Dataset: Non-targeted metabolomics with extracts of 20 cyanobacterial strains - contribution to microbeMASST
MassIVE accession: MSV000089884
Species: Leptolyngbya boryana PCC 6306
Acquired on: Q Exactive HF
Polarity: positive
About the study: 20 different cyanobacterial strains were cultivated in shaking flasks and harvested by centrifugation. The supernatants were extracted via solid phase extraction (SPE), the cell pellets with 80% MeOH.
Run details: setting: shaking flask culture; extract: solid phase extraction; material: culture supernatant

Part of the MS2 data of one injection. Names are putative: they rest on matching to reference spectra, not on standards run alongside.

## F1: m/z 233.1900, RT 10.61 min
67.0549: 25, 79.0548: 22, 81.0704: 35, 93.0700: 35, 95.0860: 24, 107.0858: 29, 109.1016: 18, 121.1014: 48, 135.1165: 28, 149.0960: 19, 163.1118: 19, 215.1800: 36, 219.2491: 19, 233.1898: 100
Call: Composition C16H25O+; not identified further. (p = 1.00).
Peak formulas, by exact mass: 233.1898 C16H25O+ (precursor) | 215.1800 C16H23+ (H2O lost) | 163.1118 C11H15O+ (C5H10 lost) | 149.0960 C10H13O+ (C6H12 lost) | 135.1165 C10H15+ (C6H10O lost) | 121.1014 C9H13+ (C7H12O lost) | 109.1016 C8H13+ (C8H12O lost) | 107.0858 C8H11+ (C8H14O lost) | 95.0860 C7H11+ (C9H14O lost) | 93.0700 C7H9+ (C9H16O lost) | 81.0704 C6H9+ (C10H16O lost) | 79.0548 C6H7+ (C10H18O lost) | 67.0549 C5H7+ (C11H18O lost)

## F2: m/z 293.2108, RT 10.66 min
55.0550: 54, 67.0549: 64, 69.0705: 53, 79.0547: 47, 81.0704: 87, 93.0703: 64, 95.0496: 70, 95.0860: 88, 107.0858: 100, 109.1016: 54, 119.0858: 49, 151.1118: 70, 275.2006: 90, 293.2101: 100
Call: FA 18:2;O3, C18H32O5, [M+H-2H2O]+ (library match). Only the carbons, unsaturation and extra oxygens of the chain are known. (fatty acid).
Peak formulas, by exact mass: 293.2101 C18H29O3+ (precursor) | 275.2006 C18H27O2+ (H2O lost) | 151.1118 C10H15O+ (C8H14O2 lost) | 119.0858 C9H11+ (C9H18O3 lost) | 109.1016 C8H13+ (C10H16O3 lost) | 107.0858 C8H11+ (C10H18O3 lost) | 95.0860 C7H11+ (C11H18O3 lost) | 95.0496 C6H7O+ (C12H22O2 lost) | 93.0703 C7H9+ | 81.0704 C6H9+ | 79.0547 C6H7+ | 69.0705 C5H9+ | 67.0549 C5H7+ | 55.0550 C4H7+

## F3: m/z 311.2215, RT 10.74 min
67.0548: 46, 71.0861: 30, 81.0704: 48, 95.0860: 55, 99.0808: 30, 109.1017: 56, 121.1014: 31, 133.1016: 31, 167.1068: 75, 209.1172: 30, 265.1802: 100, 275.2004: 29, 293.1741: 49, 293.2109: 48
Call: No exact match. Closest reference: FA 18:2;O ([M+H]+ 297.2424), shifted by +13.9793 (+O -H2). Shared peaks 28, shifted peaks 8. Ion C18H31O4+, neutral C18H30O4. The scaffold is a hypothesis.
Peak formulas, by exact mass: 275.2004 C18H27O2+ (2 H2O lost) | 167.1068 C10H15O2+ (C8H16O2 lost) | 133.1016 C10H13+ (C8H18O4 lost) | 121.1014 C9H13+ (C9H18O4 lost) | 109.1017 C8H13+ | 99.0808 C6H11O+ | 95.0860 C7H11+ | 81.0704 C6H9+ | 71.0861 C5H11+ | 67.0548 C5H7+

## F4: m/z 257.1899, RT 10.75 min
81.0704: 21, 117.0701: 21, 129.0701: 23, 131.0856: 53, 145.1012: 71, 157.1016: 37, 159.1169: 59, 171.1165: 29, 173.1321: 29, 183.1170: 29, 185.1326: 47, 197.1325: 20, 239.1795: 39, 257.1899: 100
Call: Composition C18H25O+; not identified further. (p = 1.00).
Peak formulas, by exact mass: 257.1899 C18H25O+ (precursor) | 239.1795 C18H23+ (H2O lost) | 197.1325 C15H17+ (C3H8O lost) | 185.1326 C14H17+ (C4H8O lost) | 183.1170 C14H15+ (C4H10O lost) | 173.1321 C13H17+ (C5H8O lost) | 171.1165 C13H15+ (C5H10O lost) | 159.1169 C12H15+ (C6H10O lost) | 157.1016 C12H13+ (C6H12O lost) | 145.1012 C11H13+ (C7H12O lost) | 131.0856 C10H11+ (C8H14O lost) | 129.0701 C10H9+ (C8H16O lost) | 117.0701 C9H9+ (C9H16O lost) | 81.0704 C6H9+ (C12H16O lost)

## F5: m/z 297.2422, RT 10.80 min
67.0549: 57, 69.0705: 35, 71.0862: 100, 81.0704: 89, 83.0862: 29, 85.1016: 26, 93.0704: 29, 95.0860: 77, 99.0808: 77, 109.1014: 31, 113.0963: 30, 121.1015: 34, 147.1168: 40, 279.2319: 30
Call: Composition C18H33O3+; not identified further. (p = 1.00).
Peak formulas, by exact mass: 279.2319 C18H31O2+ (H2O lost) | 147.1168 C11H15+ (C7H18O3 lost) | 121.1015 C9H13+ (C9H20O3 lost) | 113.0963 C7H13O+ (C11H20O2 lost) | 109.1014 C8H13+ (C10H20O3 lost) | 99.0808 C6H11O+ (C12H22O2 lost) | 95.0860 C7H11+ | 93.0704 C7H9+ | 85.1016 C6H13+ | 83.0862 C6H11+ | 81.0704 C6H9+ | 71.0862 C5H11+ | 69.0705 C5H9+ | 67.0549 C5H7+

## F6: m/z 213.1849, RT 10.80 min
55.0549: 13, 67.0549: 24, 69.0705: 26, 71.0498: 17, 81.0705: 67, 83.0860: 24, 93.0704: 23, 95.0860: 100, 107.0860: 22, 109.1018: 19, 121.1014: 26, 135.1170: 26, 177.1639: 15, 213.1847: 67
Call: Likely formula C13H24O2 ([M+H]+, ion C13H25O2+). (p = 0.92).
Peak formulas, by exact mass: 213.1847 C13H25O2+ (precursor) | 177.1639 C13H21+ (2 H2O lost) | 135.1170 C10H15+ (C3H10O2 lost) | 109.1018 C8H13+ (C5H12O2 lost) | 107.0860 C8H11+ (C5H14O2 lost) | 95.0860 C7H11+ (C6H14O2 lost) | 93.0704 C7H9+ (C6H16O2 lost) | 83.0860 C6H11+ (C7H14O2 lost) | 81.0705 C6H9+ (C7H16O2 lost) | 71.0498 C4H7O+ (C9H18O lost) | 69.0705 C5H9+ (C8H16O2 lost) | 67.0549 C5H7+ (C8H18O2 lost) | 55.0549 C4H7+ (C9H18O2 lost)

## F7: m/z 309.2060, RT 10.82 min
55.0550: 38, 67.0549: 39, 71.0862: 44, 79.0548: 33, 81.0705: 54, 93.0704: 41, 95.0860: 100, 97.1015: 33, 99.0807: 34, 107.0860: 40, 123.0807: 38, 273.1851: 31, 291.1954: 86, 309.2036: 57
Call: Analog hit: FA 18:3;O | [M+H]+ | delta +13.9793 | +O -H2. 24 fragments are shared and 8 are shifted. Ion C18H29O4+, neutral C18H28O4. The scaffold is a hypothesis.
Peak formulas, by exact mass: 309.2036 C18H29O4+ (precursor) | 291.1954 C18H27O3+ (H2O lost) | 123.0807 C8H11O+ (C10H18O3 lost) | 107.0860 C8H11+ | 99.0807 C6H11O+ | 97.1015 C7H13+ | 95.0860 C7H11+ | 93.0704 C7H9+ | 81.0705 C6H9+ | 79.0548 C6H7+ | 71.0862 C5H11+ | 67.0549 C5H7+ | 55.0550 C4H7+

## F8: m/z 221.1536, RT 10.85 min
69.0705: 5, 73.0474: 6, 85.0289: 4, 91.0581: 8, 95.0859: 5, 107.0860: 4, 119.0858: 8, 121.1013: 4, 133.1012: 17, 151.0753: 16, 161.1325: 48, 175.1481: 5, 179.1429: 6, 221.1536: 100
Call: Composition C14H21O2+; not identified further. (p = 0.99).
Peak formulas, by exact mass: 221.1536 C14H21O2+ (precursor) | 179.1429 C12H19O+ (C2H2O lost) | 175.1481 C13H19+ (CH2O2 lost) | 161.1325 C12H17+ (C2H4O2 lost) | 151.0753 C9H11O2+ (C5H10 lost) | 133.1012 C10H13+ (C4H8O2 lost) | 121.1013 C9H13+ (C5H8O2 lost) | 119.0858 C9H11+ (C5H10O2 lost) | 107.0860 C8H11+ (C6H10O2 lost) | 95.0859 C7H11+ (C7H10O2 lost) | 85.0289 C4H5O2+ (C10H16 lost) | 69.0705 C5H9+ (C9H12O2 lost)
